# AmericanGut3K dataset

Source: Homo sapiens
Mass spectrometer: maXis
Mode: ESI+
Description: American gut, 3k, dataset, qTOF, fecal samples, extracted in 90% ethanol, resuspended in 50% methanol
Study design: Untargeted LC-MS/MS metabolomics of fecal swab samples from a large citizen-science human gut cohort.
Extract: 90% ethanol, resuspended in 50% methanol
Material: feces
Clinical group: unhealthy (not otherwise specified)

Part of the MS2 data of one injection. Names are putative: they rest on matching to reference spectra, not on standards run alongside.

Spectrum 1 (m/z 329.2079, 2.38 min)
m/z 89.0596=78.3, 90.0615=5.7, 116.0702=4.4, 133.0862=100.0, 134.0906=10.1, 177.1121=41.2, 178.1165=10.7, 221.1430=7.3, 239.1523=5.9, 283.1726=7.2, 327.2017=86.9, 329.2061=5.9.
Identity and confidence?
Not annotated.

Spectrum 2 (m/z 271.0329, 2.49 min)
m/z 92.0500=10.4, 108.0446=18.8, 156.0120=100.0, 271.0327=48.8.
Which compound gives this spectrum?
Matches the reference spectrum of sulfamethizole. Formula C9H10N4O2S2, ion [M+H]+, structure s1c(C)nnc1NS(=O)(=O)c1ccc(N)cc1. Class: Benzenoids > Benzene and substituted derivatives.
Peak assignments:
- m/z 92.0500 C6H6N+ (*c1ccc(N)cc1)
- m/z 108.0446 C6H6NO+
- m/z 156.0120 C6H6NO2S+ (*S(=O)(=O)c1ccc(N)cc1)
- m/z 271.0327 C9H11N4O2S2+ (precursor)

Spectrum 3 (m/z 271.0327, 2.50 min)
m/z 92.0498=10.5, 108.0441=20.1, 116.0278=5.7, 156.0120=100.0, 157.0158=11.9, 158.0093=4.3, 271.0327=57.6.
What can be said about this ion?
Level 2: sulfamethizole | C9H10N4O2S2 | [M+H]+ | Cc1nnc(NS(=O)(=O)c2ccc(N)cc2)s1. Compound class: Benzenoids / Benzene and substituted derivatives.
Peak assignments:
- m/z 92.0498 C6H6N+ (*c1ccc(N)cc1)
- m/z 108.0441 C6H6NO+
- m/z 116.0278 C3H6N3S+
- m/z 156.0120 C6H6NO2S+ (*S(=O)(=O)c1ccc(N)cc1)
- m/z 158.0093 C6H8NS2+
- m/z 271.0327 C9H11N4O2S2+ (precursor)

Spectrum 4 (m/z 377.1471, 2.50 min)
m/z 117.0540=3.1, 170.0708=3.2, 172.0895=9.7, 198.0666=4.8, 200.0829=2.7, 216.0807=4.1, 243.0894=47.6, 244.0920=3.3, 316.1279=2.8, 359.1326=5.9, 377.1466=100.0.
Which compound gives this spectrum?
C17H20N4O6, [M+H]+: Riboflavin or an isomer (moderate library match). Cc1cc2nc3c(=O)[nH]c(=O)nc-3n(CC(O)C(O)C(O)CO)c2cc1C.
Peak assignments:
- m/z 117.0540 C5H9O3+
- m/z 172.0895 C12H12O+•
- m/z 198.0666 C11H8N3O+
- m/z 200.0829 C11H10N3O+
- m/z 377.1466 C17H21N4O6+ (precursor)

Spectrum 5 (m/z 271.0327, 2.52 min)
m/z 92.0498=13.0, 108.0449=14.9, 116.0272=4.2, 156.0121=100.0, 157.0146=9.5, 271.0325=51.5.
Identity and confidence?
Level 2: sulfamethizole | C9H10N4O2S2 | [M+H]+ | Cc1nnc(NS(=O)(=O)c2ccc(N)cc2)s1. Class: Benzene and substituted derivatives.
Peak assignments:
- m/z 92.0498 C6H6N+ (*c1ccc(N)cc1)
- m/z 108.0449 C6H6NO+
- m/z 116.0272 C3H6N3S+
- m/z 156.0121 C6H6NO2S+ (*S(=O)(=O)c1ccc(N)cc1)
- m/z 271.0325 C9H11N4O2S2+ (precursor)

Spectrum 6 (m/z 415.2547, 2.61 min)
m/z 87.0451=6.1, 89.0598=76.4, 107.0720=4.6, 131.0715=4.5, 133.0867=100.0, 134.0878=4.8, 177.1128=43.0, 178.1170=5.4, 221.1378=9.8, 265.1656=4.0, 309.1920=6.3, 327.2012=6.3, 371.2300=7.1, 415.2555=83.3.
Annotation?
C18H38O10, seen as [M+H]+. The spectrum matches Nonaethylene glycol, OCCOCCOCCOCCOCCOCCOCCOCCOCCO (MSI level 2).
Peak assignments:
- m/z 87.0451 C4H7O2+
- m/z 89.0598 C4H9O2+ (*CCOCCO)
- m/z 131.0715 C6H11O3+
- m/z 133.0867 C6H13O3+ (*CCOCCOCCO)
- m/z 177.1128 C8H17O4+ (*CCOCCOCCOCCO)
- m/z 221.1378 C10H21O5+ (*CCOCCOCCOCCOCCO)
- m/z 265.1656 C12H25O6+ (*CCOCCOCCOCCOCCOCCO)
- m/z 309.1920 C14H29O7+ (*CCOCCOCCOCCOCCOCCOCCO)
- m/z 327.2012 C14H31O8+ (*OCCOCCOCCOCCOCCOCCOCCO)
- m/z 371.2300 C16H35O9+ (C2H4O lost)
- m/z 415.2555 C18H39O10+ (precursor)

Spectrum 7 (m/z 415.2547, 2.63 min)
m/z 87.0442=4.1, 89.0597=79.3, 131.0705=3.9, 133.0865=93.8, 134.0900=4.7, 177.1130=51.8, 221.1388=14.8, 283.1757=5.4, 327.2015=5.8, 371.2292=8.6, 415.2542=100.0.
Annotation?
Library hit: Nonaethylene glycol; C18H38O10; [M+H]+; OCCOCCOCCOCCOCCOCCOCCOCCOCCO. Belongs to Organic oxygen compounds > Organooxygen compounds.
Peak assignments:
- m/z 87.0442 C4H7O2+
- m/z 89.0597 C4H9O2+ (*CCOCCO)
- m/z 131.0705 C6H11O3+
- m/z 133.0865 C6H13O3+ (*CCOCCOCCO)
- m/z 177.1130 C8H17O4+ (*CCOCCOCCOCCO)
- m/z 221.1388 C10H21O5+ (*CCOCCOCCOCCOCCO)
- m/z 283.1757 C12H27O7+ (*OCCOCCOCCOCCOCCOCCO)
- m/z 327.2015 C14H31O8+ (*OCCOCCOCCOCCOCCOCCOCCO)
- m/z 371.2292 C16H35O9+ (C2H4O lost)
- m/z 415.2542 C18H39O10+ (precursor)

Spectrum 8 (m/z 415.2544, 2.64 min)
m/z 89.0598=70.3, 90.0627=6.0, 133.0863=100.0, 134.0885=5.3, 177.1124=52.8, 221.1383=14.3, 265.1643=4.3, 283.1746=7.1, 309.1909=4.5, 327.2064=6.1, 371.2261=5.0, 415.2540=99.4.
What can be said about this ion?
[M+H]+ of Nonaethylene glycol (C18H38O10); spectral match. C(COCCOCCOCCO)OCCOCCOCCOCCOCCO. Belongs to Organic oxygen compounds > Organooxygen compounds.
Peak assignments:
- m/z 89.0598 C4H9O2+ (*CCOCCO)
- m/z 133.0863 C6H13O3+ (*CCOCCOCCO)
- m/z 177.1124 C8H17O4+ (*CCOCCOCCOCCO)
- m/z 221.1383 C10H21O5+ (*CCOCCOCCOCCOCCO)
- m/z 265.1643 C12H25O6+ (*CCOCCOCCOCCOCCOCCO)
- m/z 283.1746 C12H27O7+ (*OCCOCCOCCOCCOCCOCCO)
- m/z 309.1909 C14H29O7+ (*CCOCCOCCOCCOCCOCCOCCO)
- m/z 415.2540 C18H39O10+ (precursor)

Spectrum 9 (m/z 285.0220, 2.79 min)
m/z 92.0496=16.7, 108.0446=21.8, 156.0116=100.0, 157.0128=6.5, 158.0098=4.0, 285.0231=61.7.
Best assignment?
C10H9ClN4O2S, seen as [M+H]+. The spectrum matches Sulfachloropyridazine, Nc1ccc(S(=O)(=O)Nc2ccc(Cl)nn2)cc1 (MSI level 2). Could also be Sulfaclozine (Nc1ccc(S(=O)(=O)Nc2cncc(Cl)n2)cc1). Class: Benzenoids > Benzene and substituted derivatives.
Peak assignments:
- m/z 92.0496 C6H6N+
- m/z 108.0446 C6H6NO+
- m/z 156.0116 C6H6NO2S+
- m/z 285.0231 C10H10ClN4O2S+ (precursor)

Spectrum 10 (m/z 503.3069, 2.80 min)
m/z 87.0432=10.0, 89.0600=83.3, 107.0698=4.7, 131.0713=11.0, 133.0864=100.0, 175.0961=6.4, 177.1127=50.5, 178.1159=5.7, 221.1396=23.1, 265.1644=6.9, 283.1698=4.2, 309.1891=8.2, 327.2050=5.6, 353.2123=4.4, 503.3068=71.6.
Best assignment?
Putatively undecaethylene glycol (C22H46O12, [M+H]+): OCCOCCOCCOCCOCCOCCOCCOCCOCCOCCOCCO. (Organic oxygen compounds > Organooxygen compounds).
Peak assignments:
- m/z 89.0600 C4H9O2+ (*CCOCCO)
- m/z 107.0698 C4H11O3+ (*OCCOCCO)
- m/z 131.0713 C6H11O3+
- m/z 133.0864 C6H13O3+ (*CCOCCOCCO)
- m/z 175.0961 C8H15O4+
- m/z 177.1127 C8H17O4+ (*CCOCCOCCOCCO)
- m/z 221.1396 C10H21O5+ (*CCOCCOCCOCCOCCO)
- m/z 265.1644 C12H25O6+ (*CCOCCOCCOCCOCCOCCO)
- m/z 503.3068 C22H47O12+ (precursor)

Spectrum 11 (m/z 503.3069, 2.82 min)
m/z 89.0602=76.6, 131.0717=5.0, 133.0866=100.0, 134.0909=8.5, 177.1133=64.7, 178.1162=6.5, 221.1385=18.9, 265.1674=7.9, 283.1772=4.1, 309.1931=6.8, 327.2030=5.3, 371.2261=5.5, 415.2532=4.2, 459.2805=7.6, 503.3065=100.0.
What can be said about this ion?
Level 2: undecaethylene glycol | C22H46O12 | [M+H]+ | OCCOCCOCCOCCOCCOCCOCCOCCOCCOCCOCCO. Belongs to Organic oxygen compounds > Organooxygen compounds.
Peak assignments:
- m/z 89.0602 C4H9O2+ (*CCOCCO)
- m/z 133.0866 C6H13O3+ (*CCOCCOCCO)
- m/z 177.1133 C8H17O4+ (*CCOCCOCCOCCO)
- m/z 221.1385 C10H21O5+ (*CCOCCOCCOCCOCCO)
- m/z 283.1772 C12H27O7+ (*OCCOCCOCCOCCOCCOCCO)
- m/z 327.2030 C14H31O8+ (*OCCOCCOCCOCCOCCOCCOCCO)
- m/z 459.2805 C20H43O11+ (C2H4O lost)
- m/z 503.3065 C22H47O12+ (precursor)

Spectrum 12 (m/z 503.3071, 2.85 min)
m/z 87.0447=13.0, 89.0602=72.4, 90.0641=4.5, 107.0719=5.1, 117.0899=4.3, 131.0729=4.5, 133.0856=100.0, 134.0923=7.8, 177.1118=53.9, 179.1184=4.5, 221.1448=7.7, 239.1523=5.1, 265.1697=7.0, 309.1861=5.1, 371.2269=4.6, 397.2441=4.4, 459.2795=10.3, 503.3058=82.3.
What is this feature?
Formula C22H46O12, ion [M+H]+. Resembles undecaethylene glycol (OCCOCCOCCOCCOCCOCCOCCOCCOCCOCCOCCO) but not peak for peak; possibly an isomer. Compound class: Organic oxygen compounds > Organooxygen compounds.
Peak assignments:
- m/z 87.0447 C4H7O2+
- m/z 89.0602 C4H9O2+
- m/z 133.0856 C6H13O3+
- m/z 177.1118 C8H17O4+
- m/z 503.3058 C22H47O12+ (precursor)

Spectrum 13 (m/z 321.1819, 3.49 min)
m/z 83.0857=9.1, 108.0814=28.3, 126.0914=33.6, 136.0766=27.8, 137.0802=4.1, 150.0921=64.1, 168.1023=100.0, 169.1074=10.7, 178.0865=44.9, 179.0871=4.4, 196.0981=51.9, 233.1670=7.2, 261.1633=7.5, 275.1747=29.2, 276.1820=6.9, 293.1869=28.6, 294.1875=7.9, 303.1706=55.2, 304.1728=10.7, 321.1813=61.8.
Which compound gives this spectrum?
Likely formula C17H24N2O4 ([M+H]+, ion C17H25N2O4+). (p = 0.91).
Peak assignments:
- m/z 83.0857 C6H11+
- m/z 108.0814 C7H10N+
- m/z 126.0914 C7H12NO+
- m/z 136.0766 C8H10NO+
- m/z 150.0921 C9H12NO+
- m/z 168.1023 C9H14NO2+
- m/z 178.0865 C10H12NO2+
- m/z 196.0981 C10H14NO3+
- m/z 275.1747 C16H23N2O2+ (CH2O2 lost)
- m/z 293.1869 C16H25N2O3+ (CO lost)
- m/z 303.1706 C17H23N2O3+ (H2O lost)
- m/z 321.1813 C17H25N2O4+ (precursor)

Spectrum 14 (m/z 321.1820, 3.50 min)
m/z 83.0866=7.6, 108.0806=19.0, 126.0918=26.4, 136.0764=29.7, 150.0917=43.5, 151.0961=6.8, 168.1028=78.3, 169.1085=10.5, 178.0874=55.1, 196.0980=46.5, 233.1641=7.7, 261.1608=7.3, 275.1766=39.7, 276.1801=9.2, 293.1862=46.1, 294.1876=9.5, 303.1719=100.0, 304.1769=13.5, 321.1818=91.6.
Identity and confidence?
Likely formula C17H24N2O4 ([M+H]+, ion C17H25N2O4+). (p = 0.90).
Peak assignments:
- m/z 83.0866 C6H11+
- m/z 108.0806 C7H10N+
- m/z 126.0918 C7H12NO+
- m/z 136.0764 C8H10NO+
- m/z 150.0917 C9H12NO+
- m/z 168.1028 C9H14NO2+
- m/z 178.0874 C10H12NO2+
- m/z 196.0980 C10H14NO3+
- m/z 233.1641 C14H21N2O+ (C3H4O3 lost)
- m/z 261.1608 C15H21N2O2+ (C2H4O2 lost)
- m/z 275.1766 C16H23N2O2+ (CH2O2 lost)
- m/z 293.1862 C16H25N2O3+ (CO lost)
- m/z 303.1719 C17H23N2O3+ (H2O lost)
- m/z 321.1818 C17H25N2O4+ (precursor)

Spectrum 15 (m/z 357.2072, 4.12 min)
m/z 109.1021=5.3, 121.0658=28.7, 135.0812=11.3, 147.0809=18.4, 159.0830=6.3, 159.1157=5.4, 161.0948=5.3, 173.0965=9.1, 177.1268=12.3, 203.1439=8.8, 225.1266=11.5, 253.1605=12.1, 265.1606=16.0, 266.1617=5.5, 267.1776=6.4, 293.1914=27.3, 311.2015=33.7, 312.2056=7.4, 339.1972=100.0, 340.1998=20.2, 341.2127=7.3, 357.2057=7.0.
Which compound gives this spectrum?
Composition C22H29O4+; not identified further. Class: Steroids and steroid derivatives. (p = 1.00).
Peak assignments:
- m/z 109.1021 C8H13+
- m/z 121.0658 C8H9O+
- m/z 135.0812 C9H11O+
- m/z 147.0809 C10H11O+
- m/z 173.0965 C12H13O+
- m/z 177.1268 C12H17O+
- m/z 203.1439 C14H19O+
- m/z 253.1605 C18H21O+
- m/z 265.1606 C19H21O+ (C3H8O3 lost)
- m/z 293.1914 C21H25O+ (CH2O2 + H2O lost)
- m/z 311.2015 C21H27O2+ (CH2O2 lost)
- m/z 339.1972 C22H27O3+ (H2O lost)
- m/z 357.2057 C22H29O4+ (precursor)

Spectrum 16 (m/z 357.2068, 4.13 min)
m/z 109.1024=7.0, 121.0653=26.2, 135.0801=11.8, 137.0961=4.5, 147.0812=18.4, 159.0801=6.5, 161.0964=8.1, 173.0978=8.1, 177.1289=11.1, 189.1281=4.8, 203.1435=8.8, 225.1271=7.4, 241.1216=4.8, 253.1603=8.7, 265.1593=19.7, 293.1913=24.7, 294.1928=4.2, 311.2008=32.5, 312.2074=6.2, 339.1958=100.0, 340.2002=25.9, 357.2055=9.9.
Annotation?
Composition C22H29O4+; not identified further. Class: Steroids and steroid derivatives. (p = 1.00).
Peak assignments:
- m/z 121.0653 C8H9O+
- m/z 135.0801 C9H11O+
- m/z 137.0961 C9H13O+
- m/z 147.0812 C10H11O+
- m/z 159.0801 C11H11O+
- m/z 161.0964 C11H13O+
- m/z 189.1281 C13H17O+
- m/z 203.1435 C14H19O+
- m/z 225.1271 C16H17O+
- m/z 241.1216 C16H17O2+
- m/z 253.1603 C18H21O+
- m/z 265.1593 C19H21O+ (C3H8O3 lost)
- m/z 293.1913 C21H25O+ (CH2O2 + H2O lost)
- m/z 311.2008 C21H27O2+ (CH2O2 lost)
- m/z 339.1958 C22H27O3+ (H2O lost)
- m/z 357.2055 C22H29O4+ (precursor)

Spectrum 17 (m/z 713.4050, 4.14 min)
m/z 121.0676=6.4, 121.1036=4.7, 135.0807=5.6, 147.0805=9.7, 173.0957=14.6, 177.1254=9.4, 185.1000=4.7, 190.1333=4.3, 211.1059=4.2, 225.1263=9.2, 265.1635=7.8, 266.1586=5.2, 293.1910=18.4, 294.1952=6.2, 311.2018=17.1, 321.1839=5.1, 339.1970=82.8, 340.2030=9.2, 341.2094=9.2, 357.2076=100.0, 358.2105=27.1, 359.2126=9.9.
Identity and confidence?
Composition C44H57O8+; not identified further. (p = 0.94).
Peak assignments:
- m/z 135.0807 C9H11O+
- m/z 147.0805 C10H11O+
- m/z 173.0957 C12H13O+
- m/z 293.1910 C21H25O+
- m/z 311.2018 C21H27O2+
- m/z 321.1839 C22H25O2+
- m/z 339.1970 C22H27O3+
- m/z 357.2076 C22H29O4+

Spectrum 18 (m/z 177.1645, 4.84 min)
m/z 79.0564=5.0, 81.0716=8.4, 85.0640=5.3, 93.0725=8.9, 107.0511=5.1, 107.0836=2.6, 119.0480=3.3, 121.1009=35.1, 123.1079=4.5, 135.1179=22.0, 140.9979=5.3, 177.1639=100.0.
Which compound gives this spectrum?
Composition C13H21+; not identified further. (p = 0.95).
Peak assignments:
- m/z 121.1009 C9H13+ (C4H8 lost)
- m/z 135.1179 C10H15+ (C3H6 lost)
- m/z 177.1639 C13H21+ (precursor)

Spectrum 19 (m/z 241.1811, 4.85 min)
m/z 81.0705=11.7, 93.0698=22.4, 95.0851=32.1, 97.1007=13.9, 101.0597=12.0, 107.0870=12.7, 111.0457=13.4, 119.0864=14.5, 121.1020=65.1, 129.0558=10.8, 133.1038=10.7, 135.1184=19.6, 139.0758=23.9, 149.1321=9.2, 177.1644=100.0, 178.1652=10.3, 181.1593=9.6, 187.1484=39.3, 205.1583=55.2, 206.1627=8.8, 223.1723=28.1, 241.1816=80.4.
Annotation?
Composition C14H25O3+; not identified further. (p = 1.00).
Peak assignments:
- m/z 81.0705 C6H9+
- m/z 93.0698 C7H9+
- m/z 95.0851 C7H11+
- m/z 97.1007 C7H13+
- m/z 101.0597 C5H9O2+
- m/z 119.0864 C9H11+
- m/z 121.1020 C9H13+
- m/z 129.0558 C6H9O3+
- m/z 139.0758 C8H11O2+
- m/z 149.1321 C11H17+ (C3H8O3 lost)
- m/z 177.1644 C13H21+ (CH2O2 + H2O lost)
- m/z 181.1593 C12H21O+ (C2H4O2 lost)
- m/z 187.1484 C14H19+ (3 H2O lost)
- m/z 205.1583 C14H21O+ (2 H2O lost)
- m/z 241.1816 C14H25O3+ (precursor)

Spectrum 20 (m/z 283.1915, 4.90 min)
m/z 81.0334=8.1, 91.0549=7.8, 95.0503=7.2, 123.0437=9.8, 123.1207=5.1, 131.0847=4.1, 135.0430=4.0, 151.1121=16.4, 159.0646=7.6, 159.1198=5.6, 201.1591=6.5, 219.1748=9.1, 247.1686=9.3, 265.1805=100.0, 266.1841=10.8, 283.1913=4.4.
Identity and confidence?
Composition C16H27O4+; not identified further. (p = 0.95).
Possible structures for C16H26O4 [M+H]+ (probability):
- CC1CCC2C(C)C(C)OC3OC4(C)CCC1C32OO4, p=0.38
- CC1CCOC2OC3(C)CCC4C(C)CCC1C24OO3, p=0.13
- Plymuthipyranone A, CCCCCCCC1CC(=O)C(=C(O)CCC)C(=O)O1, p=0.06
- none of these, p=0.43
Peak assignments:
- m/z 81.0334 C5H5O+
- m/z 91.0549 C7H7+
- m/z 95.0503 C6H7O+
- m/z 123.0437 C7H7O2+
- m/z 151.1121 C10H15O+
- m/z 159.0646 C7H11O4+
- m/z 219.1748 C15H23O+ (CH2O2 + H2O lost)
- m/z 247.1686 C16H23O2+ (2 H2O lost)
- m/z 265.1805 C16H25O3+ (H2O lost)
- m/z 283.1913 C16H27O4+ (precursor)

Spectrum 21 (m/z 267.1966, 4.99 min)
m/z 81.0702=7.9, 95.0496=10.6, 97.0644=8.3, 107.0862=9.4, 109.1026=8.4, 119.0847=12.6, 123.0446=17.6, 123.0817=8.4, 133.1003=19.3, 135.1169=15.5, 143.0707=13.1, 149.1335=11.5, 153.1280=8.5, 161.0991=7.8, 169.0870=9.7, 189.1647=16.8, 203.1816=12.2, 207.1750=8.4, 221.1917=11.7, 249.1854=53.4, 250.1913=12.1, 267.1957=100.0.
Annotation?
Composition C16H27O3+; not identified further. (p = 0.99).
Peak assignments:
- m/z 81.0702 C6H9+
- m/z 95.0496 C6H7O+
- m/z 97.0644 C6H9O+
- m/z 107.0862 C8H11+
- m/z 123.0446 C7H7O2+
- m/z 123.0817 C8H11O+
- m/z 135.1169 C10H15+
- m/z 143.0707 C7H11O3+
- m/z 149.1335 C11H17+
- m/z 153.1280 C10H17O+
- m/z 169.0870 C9H13O3+ (C7H14 lost)
- m/z 189.1647 C14H21+ (C2H6O3 lost)
- m/z 207.1750 C14H23O+ (C2H4O2 lost)
- m/z 221.1917 C15H25O+ (CH2O2 lost)
- m/z 249.1854 C16H25O2+ (H2O lost)
- m/z 267.1957 C16H27O3+ (precursor)

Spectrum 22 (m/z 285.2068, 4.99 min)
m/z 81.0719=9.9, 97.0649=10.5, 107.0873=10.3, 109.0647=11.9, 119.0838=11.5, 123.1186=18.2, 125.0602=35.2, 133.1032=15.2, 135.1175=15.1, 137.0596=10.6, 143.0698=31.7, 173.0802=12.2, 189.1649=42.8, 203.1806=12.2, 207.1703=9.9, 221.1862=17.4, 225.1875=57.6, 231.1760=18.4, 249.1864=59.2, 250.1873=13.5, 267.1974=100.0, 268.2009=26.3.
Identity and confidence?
Composition C16H29O4+; not identified further. (p = 1.00).
Peak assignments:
- m/z 97.0649 C6H9O+
- m/z 109.0647 C7H9O+
- m/z 125.0602 C7H9O2+
- m/z 135.1175 C10H15+
- m/z 137.0596 C8H9O2+
- m/z 143.0698 C7H11O3+
- m/z 173.0802 C8H13O4+
- m/z 189.1649 C14H21+ (C2H8O4 lost)
- m/z 203.1806 C15H23+ (CH6O4 lost)
- m/z 231.1760 C16H23O+ (3 H2O lost)
- m/z 249.1864 C16H25O2+ (2 H2O lost)
- m/z 267.1974 C16H27O3+ (H2O lost)

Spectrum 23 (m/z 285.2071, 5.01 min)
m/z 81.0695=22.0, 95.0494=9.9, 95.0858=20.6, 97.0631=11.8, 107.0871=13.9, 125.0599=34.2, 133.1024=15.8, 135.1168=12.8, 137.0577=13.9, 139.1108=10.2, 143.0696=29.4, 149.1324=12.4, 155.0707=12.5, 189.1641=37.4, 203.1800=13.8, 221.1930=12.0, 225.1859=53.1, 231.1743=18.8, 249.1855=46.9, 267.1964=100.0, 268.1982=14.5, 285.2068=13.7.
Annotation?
Composition C16H29O4+; not identified further. (p = 1.00).
Peak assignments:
- m/z 81.0695 C6H9+
- m/z 95.0494 C6H7O+
- m/z 95.0858 C7H11+
- m/z 125.0599 C7H9O2+
- m/z 135.1168 C10H15+
- m/z 143.0696 C7H11O3+
- m/z 149.1324 C11H17+
- m/z 155.0707 C8H11O3+
- m/z 189.1641 C14H21+ (C2H8O4 lost)
- m/z 203.1800 C15H23+ (CH6O4 lost)
- m/z 225.1859 C14H25O2+ (C2H4O2 lost)
- m/z 231.1743 C16H23O+ (3 H2O lost)
- m/z 249.1855 C16H25O2+ (2 H2O lost)
- m/z 267.1964 C16H27O3+ (H2O lost)
- m/z 285.2068 C16H29O4+ (precursor)

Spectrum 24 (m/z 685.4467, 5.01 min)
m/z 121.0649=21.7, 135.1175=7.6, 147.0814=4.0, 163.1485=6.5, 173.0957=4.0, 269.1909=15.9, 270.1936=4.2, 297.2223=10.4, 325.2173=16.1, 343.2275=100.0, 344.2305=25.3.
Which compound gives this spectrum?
Composition C44H61O6+; not identified further. Class: Steroids and steroid derivatives. (p = 0.93).
Peak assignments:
- m/z 121.0649 C8H9O+
- m/z 135.1175 C10H15+
- m/z 147.0814 C10H11O+
- m/z 163.1485 C12H19+
- m/z 173.0957 C12H13O+
- m/z 269.1909 C19H25O+
- m/z 297.2223 C21H29O+
- m/z 325.2173 C22H29O2+
- m/z 343.2275 C22H31O3+

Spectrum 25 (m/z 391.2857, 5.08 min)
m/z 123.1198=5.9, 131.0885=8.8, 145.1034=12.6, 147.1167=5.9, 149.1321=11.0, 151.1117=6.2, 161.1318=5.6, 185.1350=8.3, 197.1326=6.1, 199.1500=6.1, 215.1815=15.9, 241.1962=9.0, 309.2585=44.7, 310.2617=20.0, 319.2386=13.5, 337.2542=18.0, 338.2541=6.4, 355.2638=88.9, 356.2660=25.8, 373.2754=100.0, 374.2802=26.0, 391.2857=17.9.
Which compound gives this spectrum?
Tentative: 12-Ketolithocholic acid (C24H38O4, [M+H]+), CC(CCC(=O)O)C1CCC2C3CCC4CC(O)CCC4(C)C3CC(=O)C12C, or a close isomer. Class: Lipids and lipid-like molecules > Steroids and steroid derivatives.
Peak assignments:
- m/z 149.1321 C11H17+
- m/z 161.1318 C12H17+
- m/z 309.2585 C23H33+ (CH6O4 lost)
- m/z 337.2542 C24H33O+ (3 H2O lost)
- m/z 355.2638 C24H35O2+ (2 H2O lost)
- m/z 373.2754 C24H37O3+ (H2O lost)
- m/z 391.2857 C24H39O4+ (precursor)
